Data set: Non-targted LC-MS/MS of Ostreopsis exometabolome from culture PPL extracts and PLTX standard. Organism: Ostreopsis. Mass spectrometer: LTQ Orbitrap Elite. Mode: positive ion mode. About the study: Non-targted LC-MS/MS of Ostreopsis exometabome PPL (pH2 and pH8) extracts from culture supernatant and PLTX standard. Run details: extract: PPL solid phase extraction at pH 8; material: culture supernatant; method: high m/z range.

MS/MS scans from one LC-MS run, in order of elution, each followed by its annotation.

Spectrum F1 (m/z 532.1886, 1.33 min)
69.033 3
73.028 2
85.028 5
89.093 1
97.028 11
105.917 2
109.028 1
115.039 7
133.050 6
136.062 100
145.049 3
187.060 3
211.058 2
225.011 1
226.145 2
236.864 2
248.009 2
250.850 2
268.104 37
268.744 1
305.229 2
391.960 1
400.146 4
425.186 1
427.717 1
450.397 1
Ion C20H30N5O12+, likely [M+H]+ of C20H29N5O12; structure open. Likely class: Purine nucleosides.
Annotated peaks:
- 400.146 = C15H22N5O8+
- 268.104 = C10H14N5O4+
- 136.062 = C5H6N5+
- 133.050 = C5H9O4+
- 115.039 = C5H7O3+
- 97.028 = C5H5O2+
- 85.028 = C4H5O2+
Ranked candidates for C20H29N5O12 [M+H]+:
- Nc1ncnc2c1ncn2C1OC(COC2OC(COC3OC(CO)C(O)C3O)C(O)C2O)C(O)C1O 9%
- Nc1ncnc2c1ncn2C1OC(COC2OC(CO)C(O)C2OC2OC(CO)C(O)C2O)C(O)C1O (in silico) 5%
- none of these 86%

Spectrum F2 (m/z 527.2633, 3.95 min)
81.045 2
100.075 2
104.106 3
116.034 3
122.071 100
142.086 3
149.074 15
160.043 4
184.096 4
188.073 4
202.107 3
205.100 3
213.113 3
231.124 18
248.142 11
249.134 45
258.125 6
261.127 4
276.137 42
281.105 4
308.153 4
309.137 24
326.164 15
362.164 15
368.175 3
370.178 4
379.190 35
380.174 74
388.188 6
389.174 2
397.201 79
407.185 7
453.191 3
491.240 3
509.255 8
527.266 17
Ion C23H39N6O6S+, likely [M+H]+ of C23H38N6O6S; structure open.
Annotated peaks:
- 527.266 = C23H39N6O6S+ precursor
- 509.255 = C23H37N6O5S+ (H2O lost)
- 407.185 = C18H27N6O3S+
- 397.201 = C17H29N6O3S+
- 380.174 = C17H26N5O3S+
- 281.105 = C11H21O6S+
- 231.124 = C12H15N4O+
- 188.073 = C8H14NO2S+
- 160.043 = C6H10NO2S+
- 149.074 = C5H13N2OS+
- 122.071 = C6H8N3+
Ranked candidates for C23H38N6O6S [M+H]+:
- CC(=C(CCO)SCCNC(=O)CCNC(=O)C(O)C(C)(C)CO)N(C=O)Cc1cnc(C)nc1N (in silico) 10%
- none of these 90%

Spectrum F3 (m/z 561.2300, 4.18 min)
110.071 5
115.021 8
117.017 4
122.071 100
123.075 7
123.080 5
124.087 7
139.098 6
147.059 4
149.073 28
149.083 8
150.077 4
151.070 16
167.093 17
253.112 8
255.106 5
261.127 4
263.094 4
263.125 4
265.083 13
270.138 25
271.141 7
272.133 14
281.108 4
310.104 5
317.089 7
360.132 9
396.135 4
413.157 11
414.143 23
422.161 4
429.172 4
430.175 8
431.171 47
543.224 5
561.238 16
No annotation.

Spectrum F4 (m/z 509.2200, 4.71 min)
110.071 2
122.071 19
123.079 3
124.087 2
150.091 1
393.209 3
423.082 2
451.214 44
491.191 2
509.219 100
No annotation.

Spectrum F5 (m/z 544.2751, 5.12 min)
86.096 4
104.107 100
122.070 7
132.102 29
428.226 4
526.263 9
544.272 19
Formula only (level 4): ion C26H42NO11+; adduct uncertain.
Annotated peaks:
- 544.272 = C26H42NO11+ precursor
- 526.263 = C26H40NO10+ (H2O lost)
- 428.226 = C21H34NO8+
- 132.102 = C6H14NO2+
- 104.107 = C5H14NO+
- 86.096 = C5H12N+

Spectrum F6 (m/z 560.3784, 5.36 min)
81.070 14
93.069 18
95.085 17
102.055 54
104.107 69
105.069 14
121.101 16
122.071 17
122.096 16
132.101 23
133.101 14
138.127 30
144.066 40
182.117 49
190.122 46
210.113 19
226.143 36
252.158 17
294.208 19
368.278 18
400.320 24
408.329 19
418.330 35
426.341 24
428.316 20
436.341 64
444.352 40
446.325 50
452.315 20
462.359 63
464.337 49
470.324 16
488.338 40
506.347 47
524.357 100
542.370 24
Ion C29H54NO9+, likely [M+H]+ of C29H53NO9; structure open.
Annotated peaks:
- 542.370 = C29H52NO8+ (H2O lost)
- 524.357 = C29H50NO7+ (2 H2O lost)
- 506.347 = C29H48NO6+ (3 H2O lost)
- 488.338 = C29H46NO5+ (H8O4 lost)
- 470.324 = C29H44NO4+ (H10O5 lost)
- 464.337 = C27H46NO5+ (C2H8O4 lost)
- 446.325 = C27H44NO4+
- 436.341 = C26H46NO4+
- 428.316 = C27H42NO3+
- 418.330 = C26H44NO3+
- 408.329 = C21H46NO6+
- 400.320 = C26H42NO2+
- 368.278 = C21H38NO4+
- 252.158 = C14H22NO3+
- 226.143 = C12H20NO3+
- 210.113 = C11H16NO3+
- 190.122 = C12H16NO+
- 182.117 = C10H16NO2+
- 144.066 = C6H10NO3+
- 138.127 = C9H16N+
- 133.101 = C10H13+
- 132.101 = C6H14NO2+
- 122.096 = C8H12N+
- 121.101 = C9H13+
- 105.069 = C8H9+
- 104.107 = C5H14NO+
- 102.055 = C4H8NO2+
- 95.085 = C7H11+
- 93.069 = C7H9+
- 81.070 = C6H9+

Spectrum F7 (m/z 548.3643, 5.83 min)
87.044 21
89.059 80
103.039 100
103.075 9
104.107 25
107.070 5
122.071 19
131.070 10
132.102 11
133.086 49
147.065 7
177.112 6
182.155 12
The ion is C24H54NO12+. Likely class: Organooxygen compounds.
Annotated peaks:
- 177.112 = C8H17O4+
- 147.065 = C6H11O4+
- 133.086 = C6H13O3+
- 131.070 = C6H11O3+
- 107.070 = C4H11O3+
- 103.075 = C5H11O2+
- 103.039 = C4H7O3+
- 89.059 = C4H9O2+
- 87.044 = C4H7O2+

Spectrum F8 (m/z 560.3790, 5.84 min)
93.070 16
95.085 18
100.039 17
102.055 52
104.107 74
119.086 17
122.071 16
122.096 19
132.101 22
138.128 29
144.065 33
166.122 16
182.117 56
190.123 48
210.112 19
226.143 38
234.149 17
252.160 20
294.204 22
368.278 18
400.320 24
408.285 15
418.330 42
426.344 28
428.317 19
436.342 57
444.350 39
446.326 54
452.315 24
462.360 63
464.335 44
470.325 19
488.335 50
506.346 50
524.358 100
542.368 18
Ion C29H54NO9+, likely [M+H]+ of C29H53NO9; structure open.
Annotated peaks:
- 542.368 = C29H52NO8+ (H2O lost)
- 524.358 = C29H50NO7+ (2 H2O lost)
- 506.346 = C29H48NO6+ (3 H2O lost)
- 488.335 = C29H46NO5+ (H8O4 lost)
- 470.325 = C29H44NO4+ (H10O5 lost)
- 464.335 = C27H46NO5+ (C2H8O4 lost)
- 452.315 = C26H44O6+•
- 446.326 = C27H44NO4+
- 436.342 = C26H46NO4+
- 428.317 = C27H42NO3+
- 418.330 = C26H44NO3+
- 408.285 = C24H40O5+•
- 400.320 = C26H42NO2+
- 368.278 = C21H38NO4+
- 252.160 = C14H22NO3+
- 234.149 = C14H20NO2+
- 226.143 = C12H20NO3+
- 210.112 = C11H16NO3+
- 190.123 = C12H16NO+
- 182.117 = C10H16NO2+
- 166.122 = C10H16NO+
- 144.065 = C6H10NO3+
- 138.128 = C9H16N+
- 132.101 = C6H14NO2+
- 122.096 = C8H12N+
- 119.086 = C9H11+
- 104.107 = C5H14NO+
- 102.055 = C4H8NO2+
- 100.039 = C4H6NO2+
- 95.085 = C7H11+
- 93.070 = C7H9+

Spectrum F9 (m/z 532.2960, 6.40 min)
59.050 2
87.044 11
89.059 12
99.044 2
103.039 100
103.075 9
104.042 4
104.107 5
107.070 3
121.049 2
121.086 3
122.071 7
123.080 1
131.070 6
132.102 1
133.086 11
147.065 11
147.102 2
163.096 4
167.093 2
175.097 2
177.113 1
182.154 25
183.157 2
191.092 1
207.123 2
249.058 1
The ion is C22H46NO13+. Likely class: Carboxylic acids and derivatives.
Annotated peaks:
- 182.154 = C11H20NO+
- 147.065 = C6H11O4+
- 133.086 = C6H13O3+
- 131.070 = C6H11O3+
- 103.075 = C5H11O2+
- 103.039 = C4H7O3+
- 89.059 = C4H9O2+
- 87.044 = C4H7O2+

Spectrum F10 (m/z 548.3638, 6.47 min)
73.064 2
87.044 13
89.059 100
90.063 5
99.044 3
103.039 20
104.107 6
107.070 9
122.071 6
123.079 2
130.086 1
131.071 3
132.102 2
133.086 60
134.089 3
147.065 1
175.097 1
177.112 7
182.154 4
Ion C24H54NO12+, likely [M+NH4]+ of C24H50O12; structure open. Likely class: Organooxygen compounds.
Annotated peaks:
- 182.154 = C11H20NO+
- 177.112 = C8H17O4+
- 133.086 = C6H13O3+
- 107.070 = C4H11O3+
- 103.039 = C4H7O3+
- 89.059 = C4H9O2+
- 87.044 = C4H7O2+
Ranked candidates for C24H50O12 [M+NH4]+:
- CCOCCOCCOCCOCCOCCOCCOCCOCCOCCOCCOCCO (in silico) 13%
- none of these 87%

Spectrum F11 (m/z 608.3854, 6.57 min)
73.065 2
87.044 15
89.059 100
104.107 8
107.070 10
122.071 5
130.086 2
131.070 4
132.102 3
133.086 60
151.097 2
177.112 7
[M+NH4]+ of C26H54O14: HO-PEG13-OH, OCCOCCOCCOCCOCCOCCOCCOCCOCCOCCOCCOCCOCCO, or an isomer much like it. Likely class: Organooxygen compounds.
Annotated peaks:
- 177.112 = C8H17O4+
- 133.086 = C6H13O3+
- 131.070 = C6H11O3+
- 107.070 = C4H11O3+
- 89.059 = C4H9O2+
- 87.044 = C4H7O2+
Ranked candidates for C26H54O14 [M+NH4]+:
- HO-PEG13-OH, OCCOCCOCCOCCOCCOCCOCCOCCOCCOCCOCCOCCOCCO 48%
- none of these 52%

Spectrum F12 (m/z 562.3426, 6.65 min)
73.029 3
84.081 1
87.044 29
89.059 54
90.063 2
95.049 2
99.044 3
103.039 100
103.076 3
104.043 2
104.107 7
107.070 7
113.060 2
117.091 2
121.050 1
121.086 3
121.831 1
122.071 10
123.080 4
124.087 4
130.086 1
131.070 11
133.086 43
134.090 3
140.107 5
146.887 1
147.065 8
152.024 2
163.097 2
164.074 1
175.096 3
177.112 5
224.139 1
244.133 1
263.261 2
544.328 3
Ion C24H52NO13+, likely [M+NH4]+ of C24H48O13; structure open. Likely class: Carboxylic acids and derivatives.
Annotated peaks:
- 177.112 = C8H17O4+
- 147.065 = C6H11O4+
- 133.086 = C6H13O3+
- 131.070 = C6H11O3+
- 107.070 = C4H11O3+
- 103.039 = C4H7O3+
- 89.059 = C4H9O2+
- 87.044 = C4H7O2+
Ranked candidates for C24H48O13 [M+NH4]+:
- CCOC(=O)COCCOCCOCCOCCOCCOCCOCCOCCOCCOCCO (in silico) 19%
- COC(=O)CCOCCOCCOCCOCCOCCOCCOCCOCCOCCOCCO 3%
- none of these 78%

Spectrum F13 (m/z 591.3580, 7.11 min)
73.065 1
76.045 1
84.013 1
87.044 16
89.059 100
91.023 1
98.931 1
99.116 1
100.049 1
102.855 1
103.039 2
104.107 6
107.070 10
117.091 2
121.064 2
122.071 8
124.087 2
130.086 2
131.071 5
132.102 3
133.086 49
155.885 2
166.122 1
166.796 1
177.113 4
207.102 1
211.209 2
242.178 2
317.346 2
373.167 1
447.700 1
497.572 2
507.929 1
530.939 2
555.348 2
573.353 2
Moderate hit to HO-PEG13-OH, OCCOCCOCCOCCOCCOCCOCCOCCOCCOCCOCCOCCOCCO; C26H54O14 as [M+H]+. The formula is firmer than the structure.
Annotated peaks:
- 133.086 = C6H13O3+
- 131.071 = C6H11O3+
- 117.091 = C6H13O2+
- 89.059 = C4H9O2+
- 87.044 = C4H7O2+

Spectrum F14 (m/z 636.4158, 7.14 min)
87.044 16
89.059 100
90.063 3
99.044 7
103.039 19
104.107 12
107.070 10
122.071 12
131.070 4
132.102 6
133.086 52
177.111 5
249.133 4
Ion C28H62NO14+, likely [M+NH4]+ of C28H58O14; structure open.
Annotated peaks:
- 177.111 = C8H17O4+
- 133.086 = C6H13O3+
- 131.070 = C6H11O3+
- 107.070 = C4H11O3+
- 103.039 = C4H7O3+
- 99.044 = C5H7O2+
- 89.059 = C4H9O2+
- 87.044 = C4H7O2+
Ranked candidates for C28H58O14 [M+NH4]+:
- CCOCCOCCOCCOCCOCCOCCOCCOCCOCCOCCOCCOCCOCCO 19%
- OCCOCCOCCOCCOCCOCCOCCCCOCCOCCOCCOCCOCCOCCO (in silico) 13%
- none of these 68%

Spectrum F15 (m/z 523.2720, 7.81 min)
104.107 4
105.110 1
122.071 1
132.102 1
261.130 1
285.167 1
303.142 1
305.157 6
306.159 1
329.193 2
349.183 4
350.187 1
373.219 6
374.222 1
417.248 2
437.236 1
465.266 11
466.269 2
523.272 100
Not annotated.

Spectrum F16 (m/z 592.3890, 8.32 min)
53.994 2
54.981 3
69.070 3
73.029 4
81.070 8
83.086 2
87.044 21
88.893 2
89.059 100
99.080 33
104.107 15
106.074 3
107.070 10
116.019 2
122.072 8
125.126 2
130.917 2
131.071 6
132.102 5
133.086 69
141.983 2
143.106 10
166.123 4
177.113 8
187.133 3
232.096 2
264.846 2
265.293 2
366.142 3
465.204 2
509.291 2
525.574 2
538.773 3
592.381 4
Ion C26H58NO13+, likely [M+NH4]+ of C26H54O13; structure open. Likely class: Organooxygen compounds.
Annotated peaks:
- 166.123 = C10H16NO+
- 143.106 = C8H15O2+
- 133.086 = C6H13O3+
- 131.071 = C6H11O3+
- 107.070 = C4H11O3+
- 99.080 = C6H11O+
- 89.059 = C4H9O2+
- 87.044 = C4H7O2+
- 81.070 = C6H9+
- 73.029 = C3H5O2+

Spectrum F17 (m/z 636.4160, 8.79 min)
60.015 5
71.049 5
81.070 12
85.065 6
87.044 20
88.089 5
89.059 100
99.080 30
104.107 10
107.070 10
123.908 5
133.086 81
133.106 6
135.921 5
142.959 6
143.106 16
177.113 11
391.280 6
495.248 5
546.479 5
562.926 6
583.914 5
Ion C28H62NO14+, likely [M+NH4]+ of C28H58O14; structure open.
Annotated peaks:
- 177.113 = C8H17O4+
- 143.106 = C8H15O2+
- 133.086 = C6H13O3+
- 107.070 = C4H11O3+
- 99.080 = C6H11O+
- 89.059 = C4H9O2+
- 87.044 = C4H7O2+
- 85.065 = C5H9O+
- 81.070 = C6H9+
- 71.049 = C4H7O+

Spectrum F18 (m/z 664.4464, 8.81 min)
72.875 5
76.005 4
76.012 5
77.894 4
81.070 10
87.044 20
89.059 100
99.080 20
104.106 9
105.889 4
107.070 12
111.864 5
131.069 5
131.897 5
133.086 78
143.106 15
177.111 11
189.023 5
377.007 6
Ion C30H66NO14+, likely [M+NH4]+ of C30H62O14; structure open.
Annotated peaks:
- 189.023 = C3H9O9+
- 177.111 = C8H17O4+
- 143.106 = C8H15O2+
- 133.086 = C6H13O3+
- 107.070 = C4H11O3+
- 99.080 = C6H11O+
- 89.059 = C4H9O2+
- 87.044 = C4H7O2+
- 81.070 = C6H9+
Ranked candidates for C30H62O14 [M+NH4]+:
- CC(C)COCCOCCOCCOCCOCCOCCOCCOCCOCCOCCOCCOCCOCCO 7%
- CCCCOCCOCCOCCOCCOCCOCCOCCOCCOCCOCCOCCOCCOCCO (in silico) 3%
- none of these 90%
